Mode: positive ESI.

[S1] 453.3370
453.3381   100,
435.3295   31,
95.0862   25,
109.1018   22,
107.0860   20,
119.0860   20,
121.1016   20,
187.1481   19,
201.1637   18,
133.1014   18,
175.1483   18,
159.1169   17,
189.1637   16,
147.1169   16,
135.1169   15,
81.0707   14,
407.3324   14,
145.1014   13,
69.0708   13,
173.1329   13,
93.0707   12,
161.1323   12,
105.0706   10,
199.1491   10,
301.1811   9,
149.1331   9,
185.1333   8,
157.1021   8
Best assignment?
Composition C30H45O3+; not identified further. Class: Prenol lipids. Eluted at 4.4 min.

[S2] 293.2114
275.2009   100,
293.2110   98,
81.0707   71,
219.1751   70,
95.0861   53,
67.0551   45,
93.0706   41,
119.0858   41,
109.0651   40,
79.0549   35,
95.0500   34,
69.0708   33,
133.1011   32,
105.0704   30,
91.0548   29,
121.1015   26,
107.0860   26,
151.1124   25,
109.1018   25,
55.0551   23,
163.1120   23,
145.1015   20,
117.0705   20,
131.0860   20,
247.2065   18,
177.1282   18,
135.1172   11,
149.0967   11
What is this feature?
Composition C18H29O3+; not identified further. Eluted at 4.4 min.

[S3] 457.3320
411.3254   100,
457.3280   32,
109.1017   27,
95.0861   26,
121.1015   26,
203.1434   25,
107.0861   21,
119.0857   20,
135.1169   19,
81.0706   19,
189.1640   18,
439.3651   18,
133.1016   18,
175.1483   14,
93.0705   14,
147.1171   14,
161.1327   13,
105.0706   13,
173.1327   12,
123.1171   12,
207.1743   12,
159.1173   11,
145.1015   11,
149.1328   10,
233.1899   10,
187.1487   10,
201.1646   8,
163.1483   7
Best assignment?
Level 3: related to the [M+H]+ ion of Enoxolone, CC1(C(=O)O)CCC2(C)CCC3(C)C(=C2C1)CC(=O)C1C2(C)CCC(O)C(C)(C)C2CCC13C, with -CH2 (-14.0157 Da). So [M+H]+ of C29H44O4. The formula is firmer than the structure. Eluted at 4.5 min.

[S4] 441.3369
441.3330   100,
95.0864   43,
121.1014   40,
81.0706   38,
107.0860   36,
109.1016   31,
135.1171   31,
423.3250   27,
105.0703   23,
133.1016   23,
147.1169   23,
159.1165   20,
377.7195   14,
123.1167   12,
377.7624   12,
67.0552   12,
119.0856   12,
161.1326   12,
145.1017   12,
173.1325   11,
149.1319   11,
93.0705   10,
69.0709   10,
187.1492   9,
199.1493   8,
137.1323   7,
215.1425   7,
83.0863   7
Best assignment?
Level 3: related to the [M+H-H2O]+ ion of terpestacin, CC1=CCC2(C)C(=O)C(O)=C(C(C)CO)C2CC=C(C)C(O)CCC(C)=CCC1, with +C4H8 (+56.0626 Da). That gives C29H45O3+. The formula is firmer than the structure. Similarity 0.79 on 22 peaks. Eluted at 4.5 min.

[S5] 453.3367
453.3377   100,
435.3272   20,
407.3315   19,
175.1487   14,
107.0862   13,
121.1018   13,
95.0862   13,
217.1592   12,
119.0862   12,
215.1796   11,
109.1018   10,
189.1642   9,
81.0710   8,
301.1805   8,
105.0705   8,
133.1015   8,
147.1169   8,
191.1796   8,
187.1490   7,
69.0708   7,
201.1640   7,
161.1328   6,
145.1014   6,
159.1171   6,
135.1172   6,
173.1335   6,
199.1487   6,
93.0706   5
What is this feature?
Composition C30H45O3+; not identified further. Class: Prenol lipids. Eluted at 4.5 min.

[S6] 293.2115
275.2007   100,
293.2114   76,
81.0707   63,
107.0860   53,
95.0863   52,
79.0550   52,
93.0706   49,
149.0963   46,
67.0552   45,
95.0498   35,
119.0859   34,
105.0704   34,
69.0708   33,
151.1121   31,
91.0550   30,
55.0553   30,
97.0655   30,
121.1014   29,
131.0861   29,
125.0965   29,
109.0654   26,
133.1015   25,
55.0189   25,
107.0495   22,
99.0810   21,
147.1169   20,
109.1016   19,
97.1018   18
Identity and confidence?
Composition C18H29O3+; not identified further. Class: Fatty Acyls. Eluted at 4.5 min.

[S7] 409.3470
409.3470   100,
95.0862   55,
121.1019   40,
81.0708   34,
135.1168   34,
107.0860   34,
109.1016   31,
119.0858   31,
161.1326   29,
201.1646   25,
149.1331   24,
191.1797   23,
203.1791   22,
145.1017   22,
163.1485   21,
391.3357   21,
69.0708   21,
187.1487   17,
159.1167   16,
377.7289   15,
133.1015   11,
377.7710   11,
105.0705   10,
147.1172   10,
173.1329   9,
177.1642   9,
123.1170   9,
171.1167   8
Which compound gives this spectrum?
Composition C29H45O+; not identified further. Eluted at 4.5 min.

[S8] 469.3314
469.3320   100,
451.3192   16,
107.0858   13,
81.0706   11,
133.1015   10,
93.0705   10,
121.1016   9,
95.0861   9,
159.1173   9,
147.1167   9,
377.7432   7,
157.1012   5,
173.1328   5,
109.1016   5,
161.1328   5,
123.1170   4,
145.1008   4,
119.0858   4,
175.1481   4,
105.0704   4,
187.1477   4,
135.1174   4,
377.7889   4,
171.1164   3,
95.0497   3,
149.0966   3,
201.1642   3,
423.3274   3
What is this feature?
Composition C30H45O4+; not identified further. Eluted at 4.5 min.

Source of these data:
Species: Cerbera manghas
MS platform: Q Exactive
Preparation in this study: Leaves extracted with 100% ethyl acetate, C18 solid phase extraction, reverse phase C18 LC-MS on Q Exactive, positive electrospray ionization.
Material: leaves
Extract: ethyl acetate (100%)
Method: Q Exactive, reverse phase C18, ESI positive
Project: sdiv ecometabolomics toydataset
